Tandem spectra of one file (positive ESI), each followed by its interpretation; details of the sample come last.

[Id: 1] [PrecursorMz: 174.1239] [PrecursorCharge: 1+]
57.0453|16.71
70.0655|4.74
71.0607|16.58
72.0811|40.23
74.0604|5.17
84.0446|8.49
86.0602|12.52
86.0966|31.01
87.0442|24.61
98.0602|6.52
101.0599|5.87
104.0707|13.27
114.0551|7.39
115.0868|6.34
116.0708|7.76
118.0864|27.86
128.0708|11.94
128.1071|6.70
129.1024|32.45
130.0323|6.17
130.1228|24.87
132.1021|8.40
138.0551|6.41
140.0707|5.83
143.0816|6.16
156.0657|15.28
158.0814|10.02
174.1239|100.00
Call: Likely formula C7H15N3O2 ([M+H]+, ion C7H16N3O2+). Class: Carboxylic acids and derivatives. Confidence 0.79. RT 0.4 min.
Possible structures for C7H15N3O2 [M+H]+ (probability): CN=C(N)NC(C(=O)O)C(C)C (in silico): 0.05 | CN=C(NC)NCCCC(=O)O (in silico): 0.04 | NIO, CC(=N)NCCCC(N)C(=O)O: 0.04 | none of these: 0.87
Annotated peaks: 174.1239 = C7H16N3O2+ (precursor) | 143.0816 = C6H11N2O2+ | 132.1021 = C6H14NO2+ | 129.1024 = C6H13N2O+ | 128.0708 = C6H10NO2+ | 118.0864 = C5H12NO2+ | 116.0708 = C5H10NO2+ | 115.0868 = C5H11N2O+ | 114.0551 = C5H8NO2+ | 104.0707 = C4H10NO2+ | 101.0599 = C5H9O2+ | 98.0602 = C5H8NO+ | 87.0442 = C4H7O2+ | 86.0966 = C5H12N+ | 86.0602 = C4H8NO+ | 84.0446 = C4H6NO+ | 74.0604 = C3H8NO+ | 72.0811 = C4H10N+ | 71.0607 = C3H7N2+ | 70.0655 = C4H8N+ | 57.0453 = C2H5N2+

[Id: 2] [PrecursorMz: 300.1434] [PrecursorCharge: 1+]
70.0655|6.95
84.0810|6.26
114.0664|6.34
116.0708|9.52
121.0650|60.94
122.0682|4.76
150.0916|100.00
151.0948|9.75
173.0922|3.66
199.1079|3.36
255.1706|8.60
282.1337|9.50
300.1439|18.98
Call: Likely formula C14H21NO6 ([M+H]+, ion C14H22NO6+). Confidence 0.96. RT 0.4 min.
Possible structures for C14H21NO6 [M+H]+ (probability): OCC1OC(O)(CNCCc2ccc(O)cc2)C(O)C1O (in silico): 0.07 | O=C(CNCCc1ccc(O)cc1)C(O)C(O)C(O)CO (in silico): 0.07 | none of these: 0.86
Annotated peaks: 300.1439 = C14H22NO6+ (precursor) | 282.1337 = C14H20NO5+ | 150.0916 = C9H12NO+ | 121.0650 = C8H9O+ | 116.0708 = C5H10NO2+ | 84.0810 = C5H10N+ | 70.0655 = C4H8N+

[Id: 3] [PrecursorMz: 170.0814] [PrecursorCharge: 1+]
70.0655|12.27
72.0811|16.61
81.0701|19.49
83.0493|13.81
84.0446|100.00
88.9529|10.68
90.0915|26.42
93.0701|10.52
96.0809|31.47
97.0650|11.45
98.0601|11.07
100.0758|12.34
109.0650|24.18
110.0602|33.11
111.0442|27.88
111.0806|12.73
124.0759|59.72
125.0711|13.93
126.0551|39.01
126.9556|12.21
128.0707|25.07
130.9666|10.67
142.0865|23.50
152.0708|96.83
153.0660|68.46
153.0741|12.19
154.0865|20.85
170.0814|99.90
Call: Ion formula C8H12NO3+; adduct and structure open. Confidence 0.99. RT 0.4 min.
Annotated peaks: 170.0814 = C8H12NO3+ (precursor) | 152.0708 = C8H10NO2+ | 142.0865 = C7H12NO2+ | 128.0707 = C6H10NO2+ | 126.0551 = C6H8NO2+ | 124.0759 = C7H10NO+ | 111.0806 = C7H11O+ | 111.0442 = C6H7O2+ | 110.0602 = C6H8NO+ | 109.0650 = C7H9O+ | 100.0758 = C5H10NO+ | 98.0601 = C5H8NO+ | 97.0650 = C6H9O+ | 96.0809 = C6H10N+ | 93.0701 = C7H9+ | 84.0446 = C4H6NO+ | 83.0493 = C5H7O+ | 81.0701 = C6H9+ | 72.0811 = C4H10N+ | 70.0655 = C4H8N+

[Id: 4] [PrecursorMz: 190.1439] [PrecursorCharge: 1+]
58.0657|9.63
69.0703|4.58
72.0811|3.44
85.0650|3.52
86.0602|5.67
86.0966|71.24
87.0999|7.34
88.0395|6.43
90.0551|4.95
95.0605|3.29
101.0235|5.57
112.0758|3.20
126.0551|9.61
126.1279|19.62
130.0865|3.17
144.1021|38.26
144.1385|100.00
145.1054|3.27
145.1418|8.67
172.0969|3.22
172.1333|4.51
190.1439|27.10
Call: Likely formula C9H19NO3 ([M+H]+, ion C9H20NO3+). Class: Carboxylic acids and derivatives. Confidence 0.99. RT 0.4 min.
Possible structures for C9H19NO3 [M+H]+ (probability): CCC(C)C(NC(C)CO)C(=O)O: 0.10 | none of these: 0.90
Annotated peaks: 190.1439 = C9H20NO3+ (precursor) | 172.1333 = C9H18NO2+ | 144.1385 = C8H18NO+ | 144.1021 = C7H14NO2+ | 126.1279 = C8H16N+ | 101.0235 = C4H5O3+ | 90.0551 = C3H8NO2+ | 88.0395 = C3H6NO2+ | 86.0966 = C5H12N+ | 86.0602 = C4H8NO+ | 69.0703 = C5H9+ | 58.0657 = C3H8N+

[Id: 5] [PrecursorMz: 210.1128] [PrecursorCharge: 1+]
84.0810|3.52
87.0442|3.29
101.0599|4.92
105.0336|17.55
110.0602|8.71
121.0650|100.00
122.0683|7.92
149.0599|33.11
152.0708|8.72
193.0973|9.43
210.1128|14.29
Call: Ion formula C11H16NO3+; adduct and structure open. Confidence 1.00. RT 0.4 min.
Annotated peaks: 210.1128 = C11H16NO3+ (precursor) | 152.0708 = C8H10NO2+ | 149.0599 = C9H9O2+ | 121.0650 = C8H9O+ | 110.0602 = C6H8NO+ | 105.0336 = C7H5O+ | 101.0599 = C5H9O2+

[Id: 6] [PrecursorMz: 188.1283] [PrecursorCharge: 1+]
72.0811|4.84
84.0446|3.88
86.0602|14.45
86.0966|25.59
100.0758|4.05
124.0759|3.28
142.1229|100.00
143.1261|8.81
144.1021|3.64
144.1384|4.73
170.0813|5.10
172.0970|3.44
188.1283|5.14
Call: Likely formula C9H17NO3 ([M+H]+, ion C9H18NO3+). Class: Carboxylic acids and derivatives. Confidence 0.95. RT 0.4 min.
Possible structures for C9H17NO3 [M+H]+ (probability): 4-methyl-2-(propanoylamino)pentanoic acid, CCC(=O)NC(CC(C)C)C(=O)O: 0.05 | 4-methyl-2-(2-oxopropylamino)pentanoic acid, CC(=O)CNC(CC(C)C)C(=O)O: 0.05 | 3-methyl-2-(propanoylamino)pentanoic acid, CCC(=O)NC(C(=O)O)C(C)CC (in silico): 0.04 | none of these: 0.86
Annotated peaks: 188.1283 = C9H18NO3+ (precursor) | 144.1384 = C8H18NO+ | 142.1229 = C8H16NO+ | 100.0758 = C5H10NO+ | 86.0966 = C5H12N+ | 86.0602 = C4H8NO+ | 72.0811 = C4H10N+

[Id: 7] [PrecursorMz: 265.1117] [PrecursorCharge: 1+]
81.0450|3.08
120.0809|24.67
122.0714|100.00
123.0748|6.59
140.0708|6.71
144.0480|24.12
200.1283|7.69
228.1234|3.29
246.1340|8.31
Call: Ion formula C12H17N4OS+; adduct and structure open. Class: Diazines. Confidence 1.00. RT 0.4 min.
Annotated peaks: 144.0480 = C6H10NOS+ | 122.0714 = C6H8N3+ | 120.0809 = C8H10N+

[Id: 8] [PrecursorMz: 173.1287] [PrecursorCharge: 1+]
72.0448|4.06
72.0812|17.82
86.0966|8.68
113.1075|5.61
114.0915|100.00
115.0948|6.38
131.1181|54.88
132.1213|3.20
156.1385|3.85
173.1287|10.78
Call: [M+H]+ of N-(4-acetamidobutyl)acetamide (C8H16N2O2); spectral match. CC(=O)NCCCCNC(C)=O Isomers are not excluded. (Organic acids and derivatives / Carboxylic acids and derivatives). RT 0.5 min.
Annotated peaks: 173.1287 = C8H17N2O2+ (precursor) | 131.1181 = C6H15N2O+ | 114.0915 = C6H12NO+ (*CCCCNC(C)=O) | 113.1075 = C6H13N2+ | 86.0966 = C5H12N+ | 72.0812 = C4H10N+ | 72.0448 = C3H6NO+

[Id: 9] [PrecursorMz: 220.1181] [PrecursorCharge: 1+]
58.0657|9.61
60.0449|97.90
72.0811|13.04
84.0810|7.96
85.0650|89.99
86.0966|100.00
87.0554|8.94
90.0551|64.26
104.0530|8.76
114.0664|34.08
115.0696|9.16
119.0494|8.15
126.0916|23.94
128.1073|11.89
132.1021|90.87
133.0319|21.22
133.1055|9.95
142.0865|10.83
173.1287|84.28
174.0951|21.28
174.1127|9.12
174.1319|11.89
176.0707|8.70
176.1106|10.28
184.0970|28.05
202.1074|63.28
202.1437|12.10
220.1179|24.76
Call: Likely formula C9H17NO5 ([M+H]+, ion C9H18NO5+). Confidence 0.99. RT 0.5 min.
Possible structures for C9H17NO5 [M+H]+ (probability): pantothenic acid, CC(C)(CO)C(O)C(=O)NCCC(=O)O: 0.27 | none of these: 0.73
Annotated peaks: 220.1179 = C9H18NO5+ (precursor) | 202.1074 = C9H16NO4+ | 184.0970 = C9H14NO3+ | 174.1127 = C8H16NO3+ | 142.0865 = C7H12NO2+ | 132.1021 = C6H14NO2+ | 128.1073 = C7H14NO+ | 126.0916 = C7H12NO+ | 119.0494 = C8H7O+ | 90.0551 = C3H8NO2+ | 86.0966 = C5H12N+ | 85.0650 = C5H9O+ | 84.0810 = C5H10N+ | 72.0811 = C4H10N+ | 60.0449 = C2H6NO+ | 58.0657 = C3H8N+

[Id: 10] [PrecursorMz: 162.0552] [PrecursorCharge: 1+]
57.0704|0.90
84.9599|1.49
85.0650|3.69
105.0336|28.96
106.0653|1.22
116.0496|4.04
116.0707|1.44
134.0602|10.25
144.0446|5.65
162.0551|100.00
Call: Ion formula C9H8NO2+; adduct and structure open. Confidence 1.00. RT 0.5 min.
Annotated peaks: 162.0551 = C9H8NO2+ (precursor) | 144.0446 = C9H6NO+ | 134.0602 = C8H8NO+ | 116.0496 = C8H6N+ | 106.0653 = C7H8N+ | 105.0336 = C7H5O+

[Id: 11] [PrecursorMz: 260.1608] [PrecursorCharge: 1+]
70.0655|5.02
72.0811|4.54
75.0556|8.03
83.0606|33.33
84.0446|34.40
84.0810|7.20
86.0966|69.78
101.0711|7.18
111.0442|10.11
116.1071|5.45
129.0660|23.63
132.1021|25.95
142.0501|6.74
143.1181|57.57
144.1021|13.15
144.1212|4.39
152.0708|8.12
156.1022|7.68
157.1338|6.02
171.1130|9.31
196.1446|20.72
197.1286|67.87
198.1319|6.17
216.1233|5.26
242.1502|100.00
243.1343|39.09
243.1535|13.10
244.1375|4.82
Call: Likely formula C11H21N3O4 ([M+H]+, ion C11H22N3O4+). Class: Carboxylic acids and derivatives. Confidence 0.98. RT 0.5 min.
Possible structures for C11H21N3O4 [M+H]+ (probability): Gln-Ile, CCC(C)C(NC(=O)C(N)CCC(N)=O)C(=O)O: 0.10 | Gln-Leu, CC(C)CC(NC(=O)C(N)CCC(N)=O)C(=O)O: 0.06 | none of these: 0.84
Annotated peaks: 243.1343 = C11H19N2O4+ | 242.1502 = C11H20N3O3+ | 216.1233 = C10H18NO4+ | 197.1286 = C10H17N2O2+ | 196.1446 = C10H18N3O+ | 171.1130 = C8H15N2O2+ | 157.1338 = C8H17N2O+ | 156.1022 = C8H14NO2+ | 152.0708 = C8H10NO2+ | 144.1021 = C7H14NO2+ | 143.1181 = C7H15N2O+ | 142.0501 = C6H8NO3+ | 132.1021 = C6H14NO2+ | 129.0660 = C5H9N2O2+ | 116.1071 = C6H14NO+ | 111.0442 = C6H7O2+ | 101.0711 = C4H9N2O+ | 86.0966 = C5H12N+ | 84.0810 = C5H10N+ | 84.0446 = C4H6NO+ | 83.0606 = C4H7N2+ | 75.0556 = C2H7N2O+ | 72.0811 = C4H10N+ | 70.0655 = C4H8N+

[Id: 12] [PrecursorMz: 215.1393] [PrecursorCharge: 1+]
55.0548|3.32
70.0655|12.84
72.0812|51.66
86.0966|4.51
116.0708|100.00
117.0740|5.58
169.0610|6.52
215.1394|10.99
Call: Neutral formula C10H18N2O3 ([M+H]+); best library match Valylproline, SMILES CC(C)C(N)C(=O)N1CCCC1C(=O)O. Class: Carboxylic acids and derivatives. RT 0.5 min.
Annotated peaks: 215.1394 = C10H19N2O3+ (precursor) | 116.0708 = C5H10NO2+ (*N1CCCC1C(=O)O) | 86.0966 = C5H12N+ | 72.0812 = C4H10N+ valine immonium | 70.0655 = C4H8N+ pyrrolinium (proline/pyrrolidine immonium) | 55.0548 = C4H7+

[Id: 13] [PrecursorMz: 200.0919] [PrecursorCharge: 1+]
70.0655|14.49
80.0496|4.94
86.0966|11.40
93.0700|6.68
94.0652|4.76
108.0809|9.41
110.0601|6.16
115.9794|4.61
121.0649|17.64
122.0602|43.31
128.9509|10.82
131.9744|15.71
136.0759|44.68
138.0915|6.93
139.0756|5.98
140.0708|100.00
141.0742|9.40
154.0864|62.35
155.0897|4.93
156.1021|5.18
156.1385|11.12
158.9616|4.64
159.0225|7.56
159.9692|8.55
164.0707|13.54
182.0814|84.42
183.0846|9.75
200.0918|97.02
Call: Ion formula C9H14NO4+; adduct and structure open. Confidence 0.99. RT 0.5 min.
Annotated peaks: 200.0918 = C9H14NO4+ (precursor) | 182.0814 = C9H12NO3+ | 164.0707 = C9H10NO2+ | 156.1021 = C8H14NO2+ | 154.0864 = C8H12NO2+ | 140.0708 = C7H10NO2+ | 139.0756 = C8H11O2+ | 138.0915 = C8H12NO+ | 136.0759 = C8H10NO+ | 122.0602 = C7H8NO+ | 121.0649 = C8H9O+ | 110.0601 = C6H8NO+ | 108.0809 = C7H10N+ | 94.0652 = C6H8N+ | 93.0700 = C7H9+ | 86.0966 = C5H12N+ | 80.0496 = C5H6N+ | 70.0655 = C4H8N+

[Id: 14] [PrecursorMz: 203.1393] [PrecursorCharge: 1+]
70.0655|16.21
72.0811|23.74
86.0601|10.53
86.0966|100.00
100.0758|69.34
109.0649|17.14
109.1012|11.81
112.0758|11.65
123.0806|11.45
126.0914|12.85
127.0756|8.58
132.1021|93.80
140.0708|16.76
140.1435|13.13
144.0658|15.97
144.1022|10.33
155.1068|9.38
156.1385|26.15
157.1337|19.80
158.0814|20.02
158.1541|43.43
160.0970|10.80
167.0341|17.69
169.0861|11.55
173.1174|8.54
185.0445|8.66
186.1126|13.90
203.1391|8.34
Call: Likely formula C9H18N2O3 ([M+H]+, ion C9H19N2O3+). Class: Carboxylic acids and derivatives. Confidence 0.93. RT 0.6 min.
Possible structures for C9H18N2O3 [M+H]+ (probability): Ala-Leu, CC(C)CC(NC(=O)C(C)N)C(=O)O: 0.11 | Ala-Ile, CCC(C)C(NC(=O)C(C)N)C(=O)O: 0.08 | none of these: 0.81
Annotated peaks: 203.1391 = C9H19N2O3+ (precursor) | 186.1126 = C9H16NO3+ | 160.0970 = C7H14NO3+ | 158.0814 = C7H12NO3+ | 157.1337 = C8H17N2O+ | 144.1022 = C7H14NO2+ | 144.0658 = C6H10NO3+ | 140.0708 = C7H10NO2+ | 132.1021 = C6H14NO2+ | 127.0756 = C7H11O2+ | 126.0914 = C7H12NO+ | 123.0806 = C8H11O+ | 112.0758 = C6H10NO+ | 109.1012 = C8H13+ | 109.0649 = C7H9O+ | 100.0758 = C5H10NO+ | 86.0966 = C5H12N+ | 86.0601 = C4H8NO+ | 72.0811 = C4H10N+ | 70.0655 = C4H8N+

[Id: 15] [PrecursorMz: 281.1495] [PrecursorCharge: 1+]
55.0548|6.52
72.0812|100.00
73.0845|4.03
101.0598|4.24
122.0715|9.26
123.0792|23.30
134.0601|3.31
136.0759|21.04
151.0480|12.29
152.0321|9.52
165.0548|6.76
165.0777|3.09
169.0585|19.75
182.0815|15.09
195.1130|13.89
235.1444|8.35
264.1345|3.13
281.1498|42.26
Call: C14H20N2O4, [M+H]+: Val-Tyr or an isomer (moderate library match). CC(C)C(N)C(=O)NC(Cc1ccc(O)cc1)C(=O)O. Belongs to Organic acids and derivatives / Carboxylic acids and derivatives. RT 0.6 min.
Annotated peaks: 281.1498 = C14H21N2O4+ (precursor) | 235.1444 = C13H19N2O2+ | 182.0815 = C9H12NO3+ | 165.0548 = C9H9O3+ | 136.0759 = C8H10NO+ | 72.0812 = C4H10N+ | 55.0548 = C4H7+

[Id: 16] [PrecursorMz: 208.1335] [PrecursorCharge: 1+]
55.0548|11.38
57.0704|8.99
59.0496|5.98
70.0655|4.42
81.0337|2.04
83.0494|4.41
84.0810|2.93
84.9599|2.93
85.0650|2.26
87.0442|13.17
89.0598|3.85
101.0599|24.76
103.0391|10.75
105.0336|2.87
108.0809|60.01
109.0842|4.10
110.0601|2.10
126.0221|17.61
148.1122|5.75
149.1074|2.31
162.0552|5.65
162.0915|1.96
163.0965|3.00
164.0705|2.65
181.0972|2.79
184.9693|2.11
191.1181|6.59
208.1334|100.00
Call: Ion formula C12H18NO2+; adduct and structure open. Confidence 1.00. RT 0.6 min.
Annotated peaks: 208.1334 = C12H18NO2+ (precursor) | 164.0705 = C9H10NO2+ | 148.1122 = C10H14N+ | 108.0809 = C7H10N+ | 105.0336 = C7H5O+ | 101.0599 = C5H9O2+ | 87.0442 = C4H7O2+ | 84.0810 = C5H10N+ | 83.0494 = C5H7O+ | 70.0655 = C4H8N+ | 59.0496 = C3H7O+ | 57.0704 = C4H9+ | 55.0548 = C4H7+

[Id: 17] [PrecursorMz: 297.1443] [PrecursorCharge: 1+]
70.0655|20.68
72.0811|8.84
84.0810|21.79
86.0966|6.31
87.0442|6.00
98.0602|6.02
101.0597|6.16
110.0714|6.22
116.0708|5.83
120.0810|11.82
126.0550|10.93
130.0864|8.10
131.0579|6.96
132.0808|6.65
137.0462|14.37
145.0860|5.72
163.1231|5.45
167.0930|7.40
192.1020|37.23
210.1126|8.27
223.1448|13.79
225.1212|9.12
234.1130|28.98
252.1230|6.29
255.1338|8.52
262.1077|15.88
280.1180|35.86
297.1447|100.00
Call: The ion is best explained as C14H21N2O5+. RT 0.6 min.
Annotated peaks: 297.1447 = C14H21N2O5+ (precursor) | 280.1180 = C14H18NO5+ | 262.1077 = C14H16NO4+ | 255.1338 = C12H19N2O4+ | 252.1230 = C13H18NO4+ | 234.1130 = C13H16NO3+ | 223.1448 = C12H19N2O2+ | 210.1126 = C11H16NO3+ | 192.1020 = C11H14NO2+ | 163.1231 = C10H15N2+ | 145.0860 = C7H13O3+ | 132.0808 = C9H10N+ | 130.0864 = C6H12NO2+ | 126.0550 = C6H8NO2+ | 120.0810 = C8H10N+ | 116.0708 = C5H10NO2+ | 101.0597 = C5H9O2+ | 98.0602 = C5H8NO+ | 87.0442 = C4H7O2+ | 86.0966 = C5H12N+ | 84.0810 = C5H10N+ | 72.0811 = C4H10N+ | 70.0655 = C4H8N+

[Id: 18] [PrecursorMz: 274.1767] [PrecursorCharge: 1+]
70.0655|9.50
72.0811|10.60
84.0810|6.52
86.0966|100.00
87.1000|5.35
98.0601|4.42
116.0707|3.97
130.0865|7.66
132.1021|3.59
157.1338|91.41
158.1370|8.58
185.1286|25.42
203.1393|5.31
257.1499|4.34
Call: Likely formula C12H23N3O4 ([M+H]+, ion C12H24N3O4+). Class: Polypeptides. Confidence 0.97. RT 0.6 min.
Possible structures for C12H23N3O4 [M+H]+ (probability): Ile-Ala-Ala, CCC(C)C(N)C(=O)NC(C)C(=O)NC(C)C(=O)O: 0.15 | Leu-Ala-Ala, CC(C)CC(N)C(=O)NC(C)C(=O)NC(C)C(=O)O: 0.11 | none of these: 0.74
Annotated peaks: 257.1499 = C12H21N2O4+ | 203.1393 = C9H19N2O3+ | 185.1286 = C9H17N2O2+ | 157.1338 = C8H17N2O+ | 130.0865 = C6H12NO2+ | 98.0601 = C5H8NO+ | 86.0966 = C5H12N+ | 84.0810 = C5H10N+ | 72.0811 = C4H10N+ | 70.0655 = C4H8N+

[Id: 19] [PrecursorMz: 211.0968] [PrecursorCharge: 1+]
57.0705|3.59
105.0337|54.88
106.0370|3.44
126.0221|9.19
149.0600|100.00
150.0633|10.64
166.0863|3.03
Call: Likely formula C11H14O4 ([M+H]+, ion C11H15O4+). Class: Benzene and substituted derivatives. Confidence 0.97. RT 0.6 min.
Possible structures for C11H14O4 [M+H]+ (probability): 2-(2-Hydroxyethoxy)ethyl benzoate, O=C(OCCOCCO)c1ccccc1: 0.56 | none of these: 0.44
Annotated peaks: 149.0600 = C9H9O2+ | 105.0337 = C7H5O+

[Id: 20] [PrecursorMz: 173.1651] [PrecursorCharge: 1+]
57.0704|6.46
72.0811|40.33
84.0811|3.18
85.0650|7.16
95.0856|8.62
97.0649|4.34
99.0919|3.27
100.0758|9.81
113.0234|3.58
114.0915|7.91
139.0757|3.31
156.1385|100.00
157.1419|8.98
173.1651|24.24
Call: Likely formula C9H20N2O ([M+H]+, ion C9H21N2O+). Class: Carboximidic acids and derivatives. Confidence 0.95. RT 0.6 min.
Annotated peaks: 173.1651 = C9H21N2O+ (precursor) | 156.1385 = C9H18NO+ | 114.0915 = C6H12NO+ | 100.0758 = C5H10NO+ | 95.0856 = C7H11+ | 85.0650 = C5H9O+ | 72.0811 = C4H10N+ | 57.0704 = C4H9+

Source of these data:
Organism: Mus musculus
Acquired on: Q Exactive
Study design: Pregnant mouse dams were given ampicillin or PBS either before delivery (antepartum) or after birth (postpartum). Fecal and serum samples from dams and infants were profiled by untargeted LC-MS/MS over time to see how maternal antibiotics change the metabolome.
Method: C18 positive mode DDA Q Exactive
Material: feces
Dataset: Maternal Infant Mouse Antibiotics
